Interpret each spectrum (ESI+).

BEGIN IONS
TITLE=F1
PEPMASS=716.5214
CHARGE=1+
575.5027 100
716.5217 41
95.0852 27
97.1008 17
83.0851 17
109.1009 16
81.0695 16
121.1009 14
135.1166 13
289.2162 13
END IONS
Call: Fragment formulas: 575.5027 C37H67O4+, 95.0852 C7H11+. Fragments are those of a phosphatidylethanolamine. Mass fits PE 34:2, C39H74NO8P, as [M+H]+. Sum composition; the individual chains are not resolved. Retention 16.9 min.

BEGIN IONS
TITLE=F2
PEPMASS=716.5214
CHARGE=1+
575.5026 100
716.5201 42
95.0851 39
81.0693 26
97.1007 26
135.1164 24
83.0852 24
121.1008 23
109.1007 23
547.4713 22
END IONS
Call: phosphatidylethanolamine; PE 34:2; C39H74NO8P; [M+H]+. Retention 17.7 min.

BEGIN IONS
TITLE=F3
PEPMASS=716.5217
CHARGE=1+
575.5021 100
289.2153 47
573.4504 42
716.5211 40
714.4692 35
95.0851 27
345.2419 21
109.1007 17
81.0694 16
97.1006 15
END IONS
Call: Main product ions: 575.5021 C37H67O4+, 289.2153 C19H29O2+. Fragments are those of a phosphatidylethanolamine. Mass fits PE 34:2, C39H74NO8P, as [M+H]+. Retention 16.8 min.

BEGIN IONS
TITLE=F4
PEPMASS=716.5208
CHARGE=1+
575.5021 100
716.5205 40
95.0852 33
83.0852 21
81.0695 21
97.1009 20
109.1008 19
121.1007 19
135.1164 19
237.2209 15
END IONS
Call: Assigned ions: 575.5021 C37H67O4+, 95.0852 C7H11+. Level 3: PE 34:2 | C39H74NO8P | [M+H]+. Sum composition; the individual chains are not resolved. Retention 17.6 min.

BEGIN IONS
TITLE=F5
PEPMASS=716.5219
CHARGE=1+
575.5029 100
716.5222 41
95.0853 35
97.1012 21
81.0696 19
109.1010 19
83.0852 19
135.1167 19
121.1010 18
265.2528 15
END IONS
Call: Assigned ions: 575.5029 C37H67O4+, 97.1012 C7H13+, 95.0853 C7H11+, 81.0696 C6H9+. PE 34:2, C39H74NO8P, [M+H]+; phosphatidylethanolamine by its class-specific fragments. Retention 17.4 min.

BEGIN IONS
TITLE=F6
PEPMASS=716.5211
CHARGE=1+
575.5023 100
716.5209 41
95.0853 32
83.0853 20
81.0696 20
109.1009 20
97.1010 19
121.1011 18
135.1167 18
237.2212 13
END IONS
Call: Main product ions: 575.5023 C37H67O4+, 95.0853 C7H11+. Fragments are those of a phosphatidylethanolamine. Mass fits PE 34:2, C39H74NO8P, as [M+H]+. Retention 17.2 min.

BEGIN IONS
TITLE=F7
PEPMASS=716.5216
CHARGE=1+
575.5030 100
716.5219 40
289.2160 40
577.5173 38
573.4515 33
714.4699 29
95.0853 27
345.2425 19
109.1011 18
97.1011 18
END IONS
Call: Main product ions: 577.5173 C37H69O4+, 575.5030 C37H67O4+, 289.2160 C19H29O2+. Level 3: PE 34:2 | C39H74NO8P | [M+H]+. Retention 16.4 min.

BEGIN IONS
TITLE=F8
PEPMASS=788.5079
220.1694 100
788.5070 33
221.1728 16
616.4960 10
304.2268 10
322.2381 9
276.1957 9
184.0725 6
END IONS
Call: Unassigned. Retention 17.2 min.

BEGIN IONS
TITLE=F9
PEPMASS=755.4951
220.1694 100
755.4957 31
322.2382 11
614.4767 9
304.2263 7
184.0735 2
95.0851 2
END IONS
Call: No annotation. Retention 17.3 min.

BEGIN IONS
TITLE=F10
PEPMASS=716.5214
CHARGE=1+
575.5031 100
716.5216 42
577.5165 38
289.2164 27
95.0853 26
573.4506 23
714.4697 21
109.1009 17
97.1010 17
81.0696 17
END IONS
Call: Assigned ions: 577.5165 C37H69O4+, 575.5031 C37H67O4+, 289.2164 C19H29O2+, 95.0853 C7H11+. PE 34:2, C39H74NO8P, [M+H]+; phosphatidylethanolamine by its class-specific fragments. Retention 16.4 min.

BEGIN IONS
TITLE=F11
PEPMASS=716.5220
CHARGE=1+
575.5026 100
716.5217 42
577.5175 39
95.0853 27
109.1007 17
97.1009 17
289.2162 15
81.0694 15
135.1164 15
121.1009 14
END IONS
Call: Assigned ions: 577.5175 C37H69O4+, 575.5026 C37H67O4+, 289.2162 C19H29O2+, 109.1007 C8H13+, 97.1009 C7H13+, 95.0853 C7H11+. PE 34:2, C39H74NO8P, [M+H]+; phosphatidylethanolamine by its class-specific fragments. Retention 16.4 min.

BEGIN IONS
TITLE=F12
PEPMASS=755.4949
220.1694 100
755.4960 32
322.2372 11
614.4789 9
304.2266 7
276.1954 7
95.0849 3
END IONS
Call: Not annotated. Retention 17.2 min.

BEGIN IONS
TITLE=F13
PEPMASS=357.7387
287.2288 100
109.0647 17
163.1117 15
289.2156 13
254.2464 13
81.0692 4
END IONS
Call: No confident match or formula. Retention 16.5 min.

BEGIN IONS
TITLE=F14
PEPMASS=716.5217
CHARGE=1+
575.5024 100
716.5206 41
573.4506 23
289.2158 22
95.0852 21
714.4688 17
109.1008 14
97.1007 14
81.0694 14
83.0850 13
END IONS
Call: Peaks explained: 575.5024 C37H67O4+, 573.4506 C36H61O5+. Fragments are those of a phosphatidylethanolamine. Mass fits PE 34:2, C39H74NO8P, as [M+H]+. Retention 16.8 min.

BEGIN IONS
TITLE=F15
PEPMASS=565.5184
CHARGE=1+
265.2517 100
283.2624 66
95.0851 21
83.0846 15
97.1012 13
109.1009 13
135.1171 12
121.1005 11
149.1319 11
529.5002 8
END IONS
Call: Ion formula C36H69O4+; adduct and structure open. Estimated probability 1.00. Retention 17.1 min.

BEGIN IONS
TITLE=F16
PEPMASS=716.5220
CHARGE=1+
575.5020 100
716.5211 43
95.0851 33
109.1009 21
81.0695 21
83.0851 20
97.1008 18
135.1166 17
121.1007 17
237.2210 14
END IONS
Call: Assigned ions: 575.5020 C37H67O4+, 95.0851 C7H11+. Fragments are those of a phosphatidylethanolamine. Mass fits PE 34:2, C39H74NO8P, as [M+H]+. Retention 17.4 min.

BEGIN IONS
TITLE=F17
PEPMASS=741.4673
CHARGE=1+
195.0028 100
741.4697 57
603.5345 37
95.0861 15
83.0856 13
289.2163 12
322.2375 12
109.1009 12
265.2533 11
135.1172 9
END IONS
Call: Peaks explained: 289.2163 C19H29O2+, 265.2533 C18H33O+, 195.0028 C3H9NaO6P+, 109.1009 C8H13+, 95.0861 C7H11+, 83.0856 C6H11+. Tentative composition C38H71NaO10P+. Retention 17.7 min.

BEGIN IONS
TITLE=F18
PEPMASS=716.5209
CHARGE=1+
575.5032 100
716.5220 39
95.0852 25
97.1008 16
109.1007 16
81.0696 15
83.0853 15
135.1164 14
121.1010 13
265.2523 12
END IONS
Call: Fragments: 575.5032 C37H67O4+, 97.1008 C7H13+, 95.0852 C7H11+. PE 34:2, C39H74NO8P, [M+H]+; phosphatidylethanolamine by its class-specific fragments. Sum composition; the individual chains are not resolved. Retention 16.9 min.

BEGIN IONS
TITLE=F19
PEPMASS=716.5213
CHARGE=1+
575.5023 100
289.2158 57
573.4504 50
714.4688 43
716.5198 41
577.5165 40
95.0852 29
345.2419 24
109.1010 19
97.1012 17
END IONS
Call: Peaks explained: 577.5165 C37H69O4+, 575.5023 C37H67O4+, 573.4504 C36H61O5+, 345.2419 C22H33O3+, 289.2158 C19H29O2+, 95.0852 C7H11+. phosphatidylethanolamine; PE 34:2; C39H74NO8P; [M+H]+. Retention 16.4 min.

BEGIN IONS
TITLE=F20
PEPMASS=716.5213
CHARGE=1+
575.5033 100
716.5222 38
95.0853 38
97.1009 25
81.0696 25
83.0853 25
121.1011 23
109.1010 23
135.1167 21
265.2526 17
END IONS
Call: [M+H]+ of PE 34:2, C39H74NO8P (rule-based lipid annotation). Retention 17.4 min.

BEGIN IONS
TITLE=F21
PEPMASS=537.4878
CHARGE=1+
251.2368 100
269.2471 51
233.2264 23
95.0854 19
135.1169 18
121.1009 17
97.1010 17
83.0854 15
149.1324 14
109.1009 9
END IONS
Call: Fragments: 269.2471 C17H33O2+, 251.2368 C17H31O+, 233.2264 C17H29+, 97.1010 C7H13+, 95.0854 C7H11+, 83.0854 C6H11+. Ion formula C34H65O4+; adduct and structure open. Class: Fatty Acyls. Estimated probability 1.00. Retention 16.4 min.

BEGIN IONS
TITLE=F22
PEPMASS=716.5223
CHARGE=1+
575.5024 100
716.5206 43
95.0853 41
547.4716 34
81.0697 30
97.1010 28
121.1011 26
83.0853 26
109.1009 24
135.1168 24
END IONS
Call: Peaks explained: 575.5024 C37H67O4+, 547.4716 C35H63O4+, 95.0853 C7H11+. [M+H]+ of PE 34:2, C39H74NO8P (rule-based lipid annotation). Retention 17.9 min.

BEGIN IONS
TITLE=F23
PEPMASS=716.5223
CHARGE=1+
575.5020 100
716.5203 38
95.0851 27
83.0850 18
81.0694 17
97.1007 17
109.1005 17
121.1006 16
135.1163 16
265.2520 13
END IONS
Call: Fragment formulas: 575.5020 C37H67O4+, 95.0851 C7H11+, 83.0850 C6H11+, 81.0694 C6H9+. phosphatidylethanolamine; PE 34:2; C39H74NO8P; [M+H]+. Retention 17.1 min.

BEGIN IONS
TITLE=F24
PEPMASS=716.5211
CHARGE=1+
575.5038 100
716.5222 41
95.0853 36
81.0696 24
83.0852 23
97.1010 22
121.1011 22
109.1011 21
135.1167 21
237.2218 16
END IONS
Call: Fragment formulas: 575.5038 C37H67O4+, 95.0853 C7H11+. Level 3: PE 34:2 | C39H74NO8P | [M+H]+. Retention 17.7 min.

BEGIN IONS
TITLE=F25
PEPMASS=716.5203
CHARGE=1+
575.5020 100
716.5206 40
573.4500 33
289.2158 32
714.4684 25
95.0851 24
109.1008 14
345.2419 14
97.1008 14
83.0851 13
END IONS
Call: Assigned ions: 575.5020 C37H67O4+, 573.4500 C36H61O5+, 345.2419 C22H33O3+, 289.2158 C19H29O2+, 109.1008 C8H13+, 95.0851 C7H11+. Lipid: PE 34:2 (C39H74NO8P, [M+H]+). Retention 16.8 min.

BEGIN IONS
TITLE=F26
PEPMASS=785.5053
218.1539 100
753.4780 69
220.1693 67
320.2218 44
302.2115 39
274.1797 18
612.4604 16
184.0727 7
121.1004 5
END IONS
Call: Unknown. Retention 16.8 min.

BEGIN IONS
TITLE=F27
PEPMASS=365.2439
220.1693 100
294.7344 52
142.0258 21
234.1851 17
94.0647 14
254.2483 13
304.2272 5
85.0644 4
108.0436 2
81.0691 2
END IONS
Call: Unassigned. Retention 17.0 min.

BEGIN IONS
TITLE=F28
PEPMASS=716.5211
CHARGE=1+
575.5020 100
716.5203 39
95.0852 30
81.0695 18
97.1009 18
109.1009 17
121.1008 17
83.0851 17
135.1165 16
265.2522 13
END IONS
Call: Main product ions: 575.5020 C37H67O4+, 95.0852 C7H11+. Level 3: PE 34:2 | C39H74NO8P | [M+H]+. Retention 17.2 min.

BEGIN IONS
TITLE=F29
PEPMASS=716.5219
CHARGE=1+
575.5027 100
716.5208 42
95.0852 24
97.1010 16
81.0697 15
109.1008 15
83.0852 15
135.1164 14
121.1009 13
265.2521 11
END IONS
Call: Main product ions: 575.5027 C37H67O4+, 95.0852 C7H11+. Level 3: PE 34:2 | C39H74NO8P | [M+H]+. Retention 16.9 min.

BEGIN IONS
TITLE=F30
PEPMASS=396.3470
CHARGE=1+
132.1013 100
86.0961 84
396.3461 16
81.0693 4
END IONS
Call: Fragment formulas: 132.1013 C6H14NO2+, 86.0961 C5H12N+. Likely formula C24H45NO3 ([M+H]+, ion C24H46NO3+). Estimated probability 0.99. Retention 17.0 min.

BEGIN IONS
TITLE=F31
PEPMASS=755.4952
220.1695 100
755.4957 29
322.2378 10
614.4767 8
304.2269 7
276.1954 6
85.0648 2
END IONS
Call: Unknown. Retention 17.3 min.

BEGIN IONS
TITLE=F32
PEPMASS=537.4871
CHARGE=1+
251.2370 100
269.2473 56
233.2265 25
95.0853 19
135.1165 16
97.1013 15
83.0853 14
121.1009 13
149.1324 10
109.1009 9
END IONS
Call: Main product ions: 269.2473 C17H33O2+, 251.2370 C17H31O+, 233.2265 C17H29+, 95.0853 C7H11+. Ion formula C34H65O4+; adduct and structure open. Class: Fatty Acyls. Estimated probability 1.00. Retention 16.4 min.

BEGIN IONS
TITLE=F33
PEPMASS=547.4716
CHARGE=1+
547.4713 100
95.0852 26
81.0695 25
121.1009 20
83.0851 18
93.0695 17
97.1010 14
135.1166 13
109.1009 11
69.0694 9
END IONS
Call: Fragment formulas: 95.0852 C7H11+, 93.0695 C7H9+, 83.0851 C6H11+, 81.0695 C6H9+. Likely formula C35H64O5 ([M+H-H2O]+, ion C35H63O4+). Class: Glycerolipids. Estimated probability 0.91. Retention 17.9 min.

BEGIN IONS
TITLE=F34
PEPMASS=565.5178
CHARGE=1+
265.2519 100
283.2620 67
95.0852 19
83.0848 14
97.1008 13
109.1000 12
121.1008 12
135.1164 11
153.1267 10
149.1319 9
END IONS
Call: Fragments: 283.2620 C18H35O2+, 265.2519 C18H33O+, 153.1267 C10H17O+, 97.1008 C7H13+, 95.0852 C7H11+, 83.0848 C6H11+. Ion formula C36H69O4+; adduct and structure open. Estimated probability 1.00. Retention 17.1 min.

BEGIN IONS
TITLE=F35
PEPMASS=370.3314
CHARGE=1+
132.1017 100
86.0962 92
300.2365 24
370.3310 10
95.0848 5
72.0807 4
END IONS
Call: Fragments: 132.1017 C6H14NO2+, 95.0848 C7H11+, 86.0962 C5H12N+. Ion formula C22H44NO3+; adduct and structure open. Estimated probability 1.00. Retention 16.8 min.

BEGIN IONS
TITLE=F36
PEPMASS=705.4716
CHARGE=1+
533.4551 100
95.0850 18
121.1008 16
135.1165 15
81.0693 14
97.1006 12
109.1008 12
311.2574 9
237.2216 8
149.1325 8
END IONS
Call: Main product ions: 533.4551 C34H61O4+, 95.0850 C7H11+, 81.0693 C6H9+. Likely formula C37H69O10P ([M+H]+, ion C37H70O10P+). Class: Glycerophospholipids. Estimated probability 0.97. Retention 17.5 min.

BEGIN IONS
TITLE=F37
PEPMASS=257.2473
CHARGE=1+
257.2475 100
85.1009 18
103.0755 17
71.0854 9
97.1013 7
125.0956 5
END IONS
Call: Peaks explained: 103.0755 C5H11O2+, 85.1009 C6H13+, 71.0854 C5H11+. Likely formula C16H32O2 ([M+H]+, ion C16H33O2+). Estimated probability 0.91. Retention 16.6 min.
Candidates for C16H32O2 [M+H]+, with the chance of each: 9,13-dimethyltetradecanoic acid, CC(C)CCCC(C)CCCCCCCC(=O)O, p=22%; Tetradecyl acetate, CCCCCCCCCCCCCCOC(C)=O, p=10%; Palmitic acid, CCCCCCCCCCCCCCCC(=O)O, p=6%; 9-methyldecyl 2-methylbutanoate, CCC(C)C(=O)OCCCCCCCCC(C)C, p=6%; Ethyl myristate, CCCCCCCCCCCCCC(=O)OCC, p=3%; something else, p=53%

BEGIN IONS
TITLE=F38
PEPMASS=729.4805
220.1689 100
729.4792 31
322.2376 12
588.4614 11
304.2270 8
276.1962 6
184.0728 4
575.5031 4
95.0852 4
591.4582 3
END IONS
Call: No confident match or formula. Retention 16.9 min.

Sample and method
Source: Alteromonas
Mass spectrometer: impact II
Medium: agar
Extract: Lyophilized
Strain: Cnat-3-28
Title: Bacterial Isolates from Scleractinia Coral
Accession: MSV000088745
